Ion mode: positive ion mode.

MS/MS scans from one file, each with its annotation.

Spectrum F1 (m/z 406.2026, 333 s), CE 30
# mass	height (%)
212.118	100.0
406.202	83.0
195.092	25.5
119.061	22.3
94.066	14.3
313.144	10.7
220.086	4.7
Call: Ion formula C26H24N5+; adduct and structure open. Class: Benzene and substituted derivatives. Confidence 0.98.
Peak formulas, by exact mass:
  94.066 C6H8N+
  119.061 C7H7N2+
  195.092 C13H11N2+
  212.118 C13H14N3+ loss of C13H10N2
  406.202 C26H24N5+ precursor

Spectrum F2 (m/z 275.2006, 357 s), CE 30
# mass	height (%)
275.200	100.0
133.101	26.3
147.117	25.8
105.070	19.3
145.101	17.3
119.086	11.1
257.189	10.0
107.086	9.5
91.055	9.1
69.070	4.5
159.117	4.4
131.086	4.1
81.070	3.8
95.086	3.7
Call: Ion formula C18H27O2+; adduct and structure open. Class: Fatty Acyls. Confidence 1.00.
Peak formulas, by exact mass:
  69.070 C5H9+
  81.070 C6H9+ loss of C12H18O2
  91.055 C7H7+ loss of C11H20O2
  95.086 C7H11+ loss of C11H16O2
  105.070 C8H9+ loss of C10H18O2
  107.086 C8H11+ loss of C10H16O2
  119.086 C9H11+ loss of C9H16O2
  131.086 C10H11+ loss of C8H16O2
  133.101 C10H13+ loss of C8H14O2
  145.101 C11H13+ loss of C7H14O2
  147.117 C11H15+ loss of C7H12O2
  159.117 C12H15+ loss of C6H12O2
  275.200 C18H27O2+ precursor

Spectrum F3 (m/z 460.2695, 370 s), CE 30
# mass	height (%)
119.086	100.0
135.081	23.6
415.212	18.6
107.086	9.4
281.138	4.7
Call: The ion is best explained as C26H38NO6+.
Peak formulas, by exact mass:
  107.086 C8H11+
  119.086 C9H11+
  135.081 C9H11O+
  281.138 C15H21O5+ loss of C11H17NO
  415.212 C24H31O6+ loss of C2H7N

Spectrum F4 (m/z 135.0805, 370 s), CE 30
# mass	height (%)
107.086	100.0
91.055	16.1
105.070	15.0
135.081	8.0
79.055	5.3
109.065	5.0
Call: Ion formula C9H11O+; adduct and structure open. Class: Benzene and substituted derivatives. Confidence 1.00.
Peak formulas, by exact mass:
  79.055 C6H7+ loss of C3H4O
  91.055 C7H7+ loss of C2H4O
  105.070 C8H9+ loss of CH2O
  107.086 C8H11+ loss of CO
  109.065 C7H9O+ loss of C2H2
  135.081 C9H11O+ precursor

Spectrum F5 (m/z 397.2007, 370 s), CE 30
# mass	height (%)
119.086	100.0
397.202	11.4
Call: Ion formula C24H29O5+; adduct and structure open. Confidence 0.96.
Candidates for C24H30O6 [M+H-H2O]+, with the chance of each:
  Dimethyldibenzylidene sorbitol, Cc1ccc(C2OC3COC(c4ccc(C)c(C)c4)OC3C(C(O)CO)O2)cc1C, p=0.21
  Cc1ccc(C)c(C2OC3COC(c4cc(C)ccc4C)OC3C(C(O)CO)O2)c1, p=0.07
  none of these, p=0.72
Peak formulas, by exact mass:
  119.086 C9H11+
  397.202 C24H29O5+ precursor

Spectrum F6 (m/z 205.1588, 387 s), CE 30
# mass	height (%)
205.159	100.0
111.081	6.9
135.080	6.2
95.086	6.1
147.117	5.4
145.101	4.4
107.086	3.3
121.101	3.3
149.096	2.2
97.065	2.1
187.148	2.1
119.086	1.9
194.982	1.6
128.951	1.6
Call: Ion formula C14H21O+; adduct and structure open. Confidence 1.00.
Peak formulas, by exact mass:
  95.086 C7H11+ loss of C7H10O
  97.065 C6H9O+ loss of C8H12
  107.086 C8H11+ loss of C6H10O
  111.081 C7H11O+ loss of C7H10
  119.086 C9H11+ loss of C5H10O
  121.101 C9H13+ loss of C5H8O
  135.080 C9H11O+ loss of C5H10
  145.101 C11H13+ loss of C3H8O
  147.117 C11H15+ loss of C3H6O
  149.096 C10H13O+ loss of C4H8
  187.148 C14H19+ loss of H2O
  205.159 C14H21O+ precursor

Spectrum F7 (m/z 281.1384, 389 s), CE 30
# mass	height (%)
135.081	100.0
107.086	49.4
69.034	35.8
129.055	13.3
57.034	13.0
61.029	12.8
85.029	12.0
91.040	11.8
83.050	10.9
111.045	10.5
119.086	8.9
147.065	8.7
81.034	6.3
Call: Ion formula C15H21O5+; adduct and structure open. Confidence 1.00.
Candidates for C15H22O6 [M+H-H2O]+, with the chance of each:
  Cc1ccc(C2OC(CO)C(O)C(C(O)CO)O2)cc1C, p=0.27
  Cc1ccc(C2OCC(O)C(C(O)C(O)CO)O2)cc1C, p=0.09
  Cc1ccc(C2OCC(O)C(C(O)C(O)CO)O2)c(C)c1, p=0.07
  none of these, p=0.57
Peak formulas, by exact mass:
  57.034 C3H5O+
  61.029 C2H5O2+
  69.034 C4H5O+
  81.034 C5H5O+
  83.050 C5H7O+ loss of C10H14O4
  85.029 C4H5O2+ loss of C11H16O3
  91.040 C3H7O3+ loss of C12H14O2
  107.086 C8H11+ loss of C7H10O5
  111.045 C6H7O2+ loss of C9H14O3
  119.086 C9H11+ loss of C6H10O5
  129.055 C6H9O3+ loss of C9H12O2
  135.081 C9H11O+ loss of C6H10O4
  147.065 C6H11O4+ loss of C9H10O

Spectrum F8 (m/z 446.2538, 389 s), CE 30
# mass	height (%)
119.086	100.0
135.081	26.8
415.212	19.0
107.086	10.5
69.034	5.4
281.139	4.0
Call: Ion formula C25H36NO6+; adduct and structure open. Confidence 1.00.
Peak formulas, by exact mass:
  69.034 C4H5O+
  107.086 C8H11+
  119.086 C9H11+
  135.081 C9H11O+
  281.139 C15H21O5+ loss of C10H15NO
  415.212 C24H31O6+ loss of CH5N

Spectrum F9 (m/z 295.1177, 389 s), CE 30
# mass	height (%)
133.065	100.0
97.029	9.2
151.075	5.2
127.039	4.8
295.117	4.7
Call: Level 3: related to the [M+H-H2O]+ ion of 1-O-trans-cinnamoyl-beta-D-glucopyranose, O=C(C=Cc1ccccc1)OC1OC(CO)C(O)C(O)C1O, with +H2 (+2.0157 Da). That gives C15H19O6+. Treat the relationship as a lead only.
Peak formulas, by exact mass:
  97.029 C5H5O2+ loss of C10H14O4
  127.039 C6H7O3+ loss of C9H12O3
  133.065 C9H9O+ loss of C6H10O5
  151.075 C9H11O2+ loss of C6H8O4
  295.117 C15H19O6+ precursor

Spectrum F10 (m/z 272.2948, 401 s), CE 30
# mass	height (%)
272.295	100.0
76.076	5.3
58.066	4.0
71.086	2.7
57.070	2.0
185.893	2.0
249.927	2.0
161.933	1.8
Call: Ion C17H38NO+, likely [M+H]+ of C17H37NO; structure open. Confidence 0.92.
Candidates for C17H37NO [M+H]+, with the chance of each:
  3-tetradecoxypropan-1-amine, CCCCCCCCCCCCCCOCCCN, p=0.39
  none of these, p=0.61
Peak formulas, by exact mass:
  57.070 C4H9+
  58.066 C3H8N+
  71.086 C5H11+
  76.076 C3H10NO+ loss of C14H28
  272.295 C17H38NO+ precursor

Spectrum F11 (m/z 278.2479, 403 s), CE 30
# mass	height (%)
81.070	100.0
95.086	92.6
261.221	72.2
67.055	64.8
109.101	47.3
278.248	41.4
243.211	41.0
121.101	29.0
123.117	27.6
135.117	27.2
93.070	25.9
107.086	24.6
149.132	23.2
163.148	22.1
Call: Ion formula C18H32NO+; adduct and structure open. Class: Fatty Acyls. Confidence 0.98.
Peak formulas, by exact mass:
  67.055 C5H7+
  81.070 C6H9+ loss of C12H23NO
  93.070 C7H9+ loss of C11H23NO
  95.086 C7H11+ loss of C11H21NO
  107.086 C8H11+ loss of C10H21NO
  109.101 C8H13+ loss of C10H19NO
  121.101 C9H13+ loss of C9H19NO
  123.117 C9H15+ loss of C9H17NO
  135.117 C10H15+ loss of C8H17NO
  149.132 C11H17+ loss of C7H15NO
  163.148 C12H19+ loss of C6H13NO
  243.211 C18H27+ loss of H2O + NH3
  278.248 C18H32NO+ precursor

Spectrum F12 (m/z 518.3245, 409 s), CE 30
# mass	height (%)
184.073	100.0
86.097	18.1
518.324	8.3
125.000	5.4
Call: Level 3: LPC 18:3 | C26H48NO7P | [M+H]+.
Peak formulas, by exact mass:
  86.097 C5H12N+
  125.000 C2H6O4P+
  184.073 C5H15NO4P+
  518.324 C26H49NO7P+ precursor

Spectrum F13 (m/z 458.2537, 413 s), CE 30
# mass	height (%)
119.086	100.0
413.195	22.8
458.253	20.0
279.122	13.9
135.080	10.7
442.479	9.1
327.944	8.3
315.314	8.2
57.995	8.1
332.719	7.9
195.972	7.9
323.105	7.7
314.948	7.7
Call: Ion C26H36NO6+, likely [2M+NH4]+ of C13H16O3; structure open. Class: Cinnamic acids and derivatives. Another ion of the same compound would help confirm this. Confidence 0.91.
Peak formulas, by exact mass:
  119.086 C9H11+
  135.080 C9H11O+
  458.253 C26H36NO6+ precursor

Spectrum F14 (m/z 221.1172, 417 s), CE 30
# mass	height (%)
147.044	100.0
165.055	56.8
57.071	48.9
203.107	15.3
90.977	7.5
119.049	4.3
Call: Ion C13H17O3+, likely [M+H]+ of C13H16O3; structure open. Class: Cinnamic acids and derivatives. Confidence 1.00.
Candidates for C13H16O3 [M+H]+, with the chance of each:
  3-(3-tert-butyl-4-hydroxyphenyl)prop-2-enoic acid, CC(C)(C)c1cc(C=CC(=O)O)ccc1O, p=0.47
  3-(4-butoxyphenyl)prop-2-enoic acid, CCCCOc1ccc(C=CC(=O)O)cc1, p=0.06
  3-(5-tert-butyl-2-hydroxyphenyl)prop-2-enoic acid, CC(C)(C)c1ccc(O)c(C=CC(=O)O)c1, p=0.05
  3-[4-(2-methylpropoxy)phenyl]prop-2-enoic acid, CC(C)COc1ccc(C=CC(=O)O)cc1, p=0.04
  none of these, p=0.38
Peak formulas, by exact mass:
  57.071 C4H9+ loss of C9H8O3
  119.049 C8H7O+ loss of C5H10O2
  147.044 C9H7O2+ loss of C4H10O
  165.055 C9H9O3+ loss of C4H8
  203.107 C13H15O2+ loss of H2O

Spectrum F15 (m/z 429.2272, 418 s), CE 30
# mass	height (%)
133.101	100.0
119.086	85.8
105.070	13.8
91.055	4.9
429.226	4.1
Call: Precursor ion composition C25H33O6+; no structure assigned.
Peak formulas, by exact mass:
  91.055 C7H7+
  105.070 C8H9+
  119.086 C9H11+
  133.101 C10H13+
  429.226 C25H33O6+ precursor

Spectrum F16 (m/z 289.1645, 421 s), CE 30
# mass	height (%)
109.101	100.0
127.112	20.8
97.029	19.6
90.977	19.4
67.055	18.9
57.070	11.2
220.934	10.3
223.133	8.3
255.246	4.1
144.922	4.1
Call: Ion formula C14H25O6+; adduct and structure open. Confidence 1.00.
Peak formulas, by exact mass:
  57.070 C4H9+
  67.055 C5H7+
  97.029 C5H5O2+ loss of C9H20O4
  109.101 C8H13+ loss of C6H12O6
  127.112 C8H15O+ loss of C6H10O5

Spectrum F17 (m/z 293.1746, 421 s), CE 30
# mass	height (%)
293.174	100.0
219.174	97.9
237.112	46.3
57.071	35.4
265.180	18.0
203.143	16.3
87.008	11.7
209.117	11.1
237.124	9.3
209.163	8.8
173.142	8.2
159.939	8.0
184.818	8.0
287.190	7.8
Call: Ion C17H25O4+, likely [M+H]+ of C17H24O4; structure open. Confidence 0.93.
Candidates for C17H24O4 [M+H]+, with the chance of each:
  3-(3,5-ditert-butyl-4-hydroxyphenyl)-2-oxopropanoic acid, CC(C)(C)c1cc(CC(=O)C(=O)O)cc(C(C)(C)C)c1O, p=0.48
  none of these, p=0.52
Peak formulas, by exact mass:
  57.071 C4H9+
  87.008 C3H3O3+
  203.143 C14H19O+ loss of C3H6O3
  219.174 C15H23O+ loss of C2H2O3
  237.112 C13H17O4+ loss of C4H8
  265.180 C16H25O3+ loss of CO
  293.174 C17H25O4+ precursor

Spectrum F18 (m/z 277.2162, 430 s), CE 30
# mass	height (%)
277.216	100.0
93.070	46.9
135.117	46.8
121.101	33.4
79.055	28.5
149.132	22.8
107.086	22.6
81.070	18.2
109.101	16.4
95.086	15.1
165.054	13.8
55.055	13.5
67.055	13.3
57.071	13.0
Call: Ion formula C18H29O2+; adduct and structure open. Class: Fatty Acyls. Confidence 1.00.
Peak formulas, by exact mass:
  55.055 C4H7+
  57.071 C4H9+
  67.055 C5H7+
  79.055 C6H7+ loss of C12H22O2
  81.070 C6H9+ loss of C12H20O2
  93.070 C7H9+ loss of C11H20O2
  95.086 C7H11+ loss of C11H18O2
  107.086 C8H11+ loss of C10H18O2
  109.101 C8H13+ loss of C10H16O2
  121.101 C9H13+ loss of C9H16O2
  135.117 C10H15+ loss of C8H14O2
  149.132 C11H17+ loss of C7H12O2
  277.216 C18H29O2+ precursor

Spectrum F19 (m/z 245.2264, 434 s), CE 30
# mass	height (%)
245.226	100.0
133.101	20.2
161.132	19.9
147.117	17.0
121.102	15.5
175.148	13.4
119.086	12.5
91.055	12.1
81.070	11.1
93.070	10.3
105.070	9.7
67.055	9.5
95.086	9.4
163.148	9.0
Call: Ion formula C18H29+; adduct and structure open. Confidence 1.00.
Peak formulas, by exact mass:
  67.055 C5H7+ loss of C13H22
  81.070 C6H9+ loss of C12H20
  91.055 C7H7+ loss of C11H22
  93.070 C7H9+ loss of C11H20
  95.086 C7H11+ loss of C11H18
  105.070 C8H9+ loss of C10H20
  119.086 C9H11+ loss of C9H18
  121.102 C9H13+ loss of C9H16
  133.101 C10H13+ loss of C8H16
  147.117 C11H15+ loss of C7H14
  161.132 C12H17+ loss of C6H12
  163.148 C12H19+ loss of C6H10
  175.148 C13H19+ loss of C5H10
  245.226 C18H29+ precursor

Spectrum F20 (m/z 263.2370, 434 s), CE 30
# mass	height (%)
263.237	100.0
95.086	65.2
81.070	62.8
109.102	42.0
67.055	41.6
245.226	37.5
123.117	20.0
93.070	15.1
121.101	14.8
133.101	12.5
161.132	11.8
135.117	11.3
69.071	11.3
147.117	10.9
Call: Ion formula C18H31O+; adduct and structure open. Class: Fatty Acyls. Confidence 1.00.
Peak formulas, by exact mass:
  67.055 C5H7+ loss of C13H24O
  69.071 C5H9+ loss of C13H22O
  81.070 C6H9+ loss of C12H22O
  93.070 C7H9+ loss of C11H22O
  95.086 C7H11+ loss of C11H20O
  109.102 C8H13+ loss of C10H18O
  121.101 C9H13+ loss of C9H18O
  123.117 C9H15+ loss of C9H16O
  133.101 C10H13+ loss of C8H18O
  135.117 C10H15+ loss of C8H16O
  147.117 C11H15+ loss of C7H16O
  161.132 C12H17+ loss of C6H14O
  263.237 C18H31O+ precursor

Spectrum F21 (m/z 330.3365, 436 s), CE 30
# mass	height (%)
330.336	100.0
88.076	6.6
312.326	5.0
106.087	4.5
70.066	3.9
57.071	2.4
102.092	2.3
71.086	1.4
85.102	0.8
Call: Ion formula C20H44NO2+; adduct and structure open. Confidence 1.00.
Peak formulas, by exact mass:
  57.071 C4H9+
  71.086 C5H11+
  85.102 C6H13+
  330.336 C20H44NO2+ precursor

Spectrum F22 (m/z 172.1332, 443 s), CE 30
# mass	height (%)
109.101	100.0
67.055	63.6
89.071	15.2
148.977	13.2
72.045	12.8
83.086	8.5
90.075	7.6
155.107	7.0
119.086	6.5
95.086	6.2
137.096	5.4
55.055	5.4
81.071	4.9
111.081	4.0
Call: Ion C9H18NO2+, likely [M+NH4]+ of C9H14O2; structure open. Confidence 0.91.
Peak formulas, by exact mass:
  55.055 C4H7+ loss of C5H11NO2
  67.055 C5H7+ loss of C4H11NO2
  81.071 C6H9+ loss of C3H9NO2
  83.086 C6H11+ loss of C3H7NO2
  95.086 C7H11+ loss of C2H7NO2
  109.101 C8H13+ loss of CH5NO2
  111.081 C7H11O+ loss of C2H7NO
  119.086 C9H11+ loss of 2 H2O + NH3
  137.096 C9H13O+ loss of H2O + NH3
  155.107 C9H15O2+ loss of NH3

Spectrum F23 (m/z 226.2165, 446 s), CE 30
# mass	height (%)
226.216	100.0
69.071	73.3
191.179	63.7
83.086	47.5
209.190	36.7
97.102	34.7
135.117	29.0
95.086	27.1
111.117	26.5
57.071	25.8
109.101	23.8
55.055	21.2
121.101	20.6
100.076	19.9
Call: Ion formula C14H28NO+; adduct and structure open. Class: Fatty Acyls. Confidence 1.00.
Peak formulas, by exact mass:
  55.055 C4H7+ loss of C10H21NO
  57.071 C4H9+ loss of C10H19NO
  69.071 C5H9+ loss of C9H19NO
  83.086 C6H11+ loss of C8H17NO
  95.086 C7H11+ loss of C7H17NO
  97.102 C7H13+ loss of C7H15NO
  100.076 C5H10NO+ loss of C9H18
  109.101 C8H13+ loss of C6H15NO
  111.117 C8H15+ loss of C6H13NO
  121.101 C9H13+ loss of C5H15NO
  191.179 C14H23+ loss of H2O + NH3
  209.190 C14H25O+ loss of NH3
  226.216 C14H28NO+ precursor

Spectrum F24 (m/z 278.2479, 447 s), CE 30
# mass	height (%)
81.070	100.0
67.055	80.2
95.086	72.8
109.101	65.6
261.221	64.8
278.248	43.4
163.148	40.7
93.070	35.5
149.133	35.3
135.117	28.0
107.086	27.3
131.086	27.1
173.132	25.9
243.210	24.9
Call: Ion formula C18H32NO+; adduct and structure open. Confidence 0.98.
Peak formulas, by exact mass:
  67.055 C5H7+
  81.070 C6H9+ loss of C12H23NO
  93.070 C7H9+ loss of C11H23NO
  95.086 C7H11+ loss of C11H21NO
  107.086 C8H11+ loss of C10H21NO
  109.101 C8H13+ loss of C10H19NO
  131.086 C10H11+ loss of C8H21NO
  135.117 C10H15+ loss of C8H17NO
  149.133 C11H17+ loss of C7H15NO
  278.248 C18H32NO+ precursor

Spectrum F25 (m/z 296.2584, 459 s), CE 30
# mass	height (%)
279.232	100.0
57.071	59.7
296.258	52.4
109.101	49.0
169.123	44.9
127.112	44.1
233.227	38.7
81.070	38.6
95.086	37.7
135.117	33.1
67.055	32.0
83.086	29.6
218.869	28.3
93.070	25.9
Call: Ion formula C18H34NO2+; adduct and structure open. Confidence 0.99.
Peak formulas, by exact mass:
  57.071 C4H9+
  67.055 C5H7+
  81.070 C6H9+
  83.086 C6H11+
  93.070 C7H9+
  95.086 C7H11+
  109.101 C8H13+ loss of C10H21NO2
  127.112 C8H15O+ loss of C10H19NO
  135.117 C10H15+ loss of C8H19NO2
  169.123 C10H17O2+ loss of C8H17N
  233.227 C17H29+ loss of CH5NO2
  279.232 C18H31O2+ loss of NH3
  296.258 C18H34NO2+ precursor

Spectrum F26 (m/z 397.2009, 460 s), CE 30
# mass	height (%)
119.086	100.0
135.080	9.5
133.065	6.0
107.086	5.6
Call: Ion formula C24H29O5+; adduct and structure open. Confidence 0.96.
Peak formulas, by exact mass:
  107.086 C8H11+
  119.086 C9H11+
  133.065 C9H9O+
  135.080 C9H11O+

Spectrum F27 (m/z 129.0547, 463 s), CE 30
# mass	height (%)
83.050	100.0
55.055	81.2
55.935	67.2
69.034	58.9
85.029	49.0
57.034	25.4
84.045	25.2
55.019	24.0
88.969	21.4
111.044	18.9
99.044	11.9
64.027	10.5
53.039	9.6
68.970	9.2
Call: Ion formula C6H9O3+; adduct and structure open. Confidence 1.00.
Candidates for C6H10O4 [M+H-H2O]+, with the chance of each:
  Isosorbide, OC1COC2C(O)COC12, p=0.35
  Glucal, OCC1OC=CC(O)C1O, p=0.06
  none of these, p=0.59
Peak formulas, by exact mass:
  53.039 C4H5+ loss of C2H4O3
  55.019 C3H3O+ loss of C3H6O2
  55.055 C4H7+ loss of C2H2O3
  57.034 C3H5O+ loss of C3H4O2
  69.034 C4H5O+ loss of C2H4O2
  83.050 C5H7O+ loss of CH2O2
  85.029 C4H5O2+ loss of C2H4O
  99.044 C5H7O2+ loss of CH2O
  111.044 C6H7O2+ loss of H2O

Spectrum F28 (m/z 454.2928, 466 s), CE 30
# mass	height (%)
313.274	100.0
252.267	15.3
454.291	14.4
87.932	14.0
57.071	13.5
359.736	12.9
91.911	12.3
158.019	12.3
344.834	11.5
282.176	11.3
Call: lysophosphatidylethanolamine; LPE 16:0; C21H44NO7P; [M+H]+.
Peak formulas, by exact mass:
  57.071 C4H9+
  454.291 C21H45NO7P+ precursor

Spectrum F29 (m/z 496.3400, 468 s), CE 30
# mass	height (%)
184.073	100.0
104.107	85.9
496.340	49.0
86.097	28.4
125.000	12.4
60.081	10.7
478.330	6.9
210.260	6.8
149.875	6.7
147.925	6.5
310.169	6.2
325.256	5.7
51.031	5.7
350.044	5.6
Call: Level 3: LPC 16:0 | C24H50NO7P | [M+H]+.
Peak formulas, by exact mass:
  60.081 C3H10N+
  86.097 C5H12N+
  104.107 C5H14NO+
  125.000 C2H6O4P+
  184.073 C5H15NO4P+
  478.330 C24H49NO6P+ loss of H2O
  496.340 C24H51NO7P+ precursor

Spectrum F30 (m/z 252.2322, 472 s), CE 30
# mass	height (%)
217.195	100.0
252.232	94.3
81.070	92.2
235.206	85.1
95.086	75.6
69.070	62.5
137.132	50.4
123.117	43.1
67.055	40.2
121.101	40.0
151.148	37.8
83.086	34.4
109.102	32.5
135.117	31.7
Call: Ion formula C16H30NO+; adduct and structure open. Confidence 1.00.
Peak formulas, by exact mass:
  67.055 C5H7+ loss of C11H23NO
  69.070 C5H9+ loss of C11H21NO
  81.070 C6H9+ loss of C10H21NO
  83.086 C6H11+ loss of C10H19NO
  95.086 C7H11+ loss of C9H19NO
  109.102 C8H13+ loss of C8H17NO
  121.101 C9H13+ loss of C7H17NO
  123.117 C9H15+ loss of C7H15NO
  135.117 C10H15+ loss of C6H15NO
  137.132 C10H17+ loss of C6H13NO
  151.148 C11H19+ loss of C5H11NO
  217.195 C16H25+ loss of H2O + NH3
  235.206 C16H27O+ loss of NH3
  252.232 C16H30NO+ precursor

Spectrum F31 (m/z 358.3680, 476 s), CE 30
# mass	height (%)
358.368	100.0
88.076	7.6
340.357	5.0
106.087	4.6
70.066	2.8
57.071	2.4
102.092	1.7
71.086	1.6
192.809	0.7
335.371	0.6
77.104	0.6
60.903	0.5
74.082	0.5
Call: Ion formula C22H48NO2+; adduct and structure open. Confidence 1.00.
Peak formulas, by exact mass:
  57.071 C4H9+
  71.086 C5H11+
  358.368 C22H48NO2+ precursor

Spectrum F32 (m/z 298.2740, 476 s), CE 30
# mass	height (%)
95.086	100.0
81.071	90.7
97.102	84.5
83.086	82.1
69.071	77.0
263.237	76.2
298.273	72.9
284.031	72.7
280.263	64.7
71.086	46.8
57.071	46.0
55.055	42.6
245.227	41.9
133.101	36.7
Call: Ion formula C18H36NO2+; adduct and structure open. Confidence 1.00.
Peak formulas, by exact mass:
  55.055 C4H7+
  57.071 C4H9+
  69.071 C5H9+
  71.086 C5H11+
  81.071 C6H9+
  83.086 C6H11+
  95.086 C7H11+
  97.102 C7H13+
  133.101 C10H13+ loss of C8H23NO2
  245.227 C18H29+ loss of 2 H2O + NH3
  263.237 C18H31O+ loss of H2O + NH3
  280.263 C18H34NO+ loss of H2O
  298.273 C18H36NO2+ precursor

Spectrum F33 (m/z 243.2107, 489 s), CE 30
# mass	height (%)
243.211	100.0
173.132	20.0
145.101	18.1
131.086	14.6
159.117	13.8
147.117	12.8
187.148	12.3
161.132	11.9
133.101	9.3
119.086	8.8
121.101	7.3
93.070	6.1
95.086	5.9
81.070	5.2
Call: Ion formula C18H27+; adduct and structure open. Confidence 1.00.
Candidates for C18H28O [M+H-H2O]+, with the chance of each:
  CCC=CCC=CCC=CC=CC(O)CC=CCC (in silico), p=0.04
  CCC=CCC=CC=CC(O)CC=CCC=CCC (in silico), p=0.03
  CCC=CCC=CCC=CCC=CC=CC(O)CC (in silico), p=0.03
  none of these, p=0.90
Peak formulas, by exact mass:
  81.070 C6H9+ loss of C12H18
  93.070 C7H9+ loss of C11H18
  95.086 C7H11+ loss of C11H16
  119.086 C9H11+ loss of C9H16
  121.101 C9H13+ loss of C9H14
  131.086 C10H11+ loss of C8H16
  133.101 C10H13+ loss of C8H14
  145.101 C11H13+ loss of C7H14
  147.117 C11H15+ loss of C7H12
  159.117 C12H15+ loss of C6H12
  161.132 C12H17+ loss of C6H10
  173.132 C13H17+ loss of C5H10
  187.148 C14H19+ loss of C4H8
  243.211 C18H27+ precursor
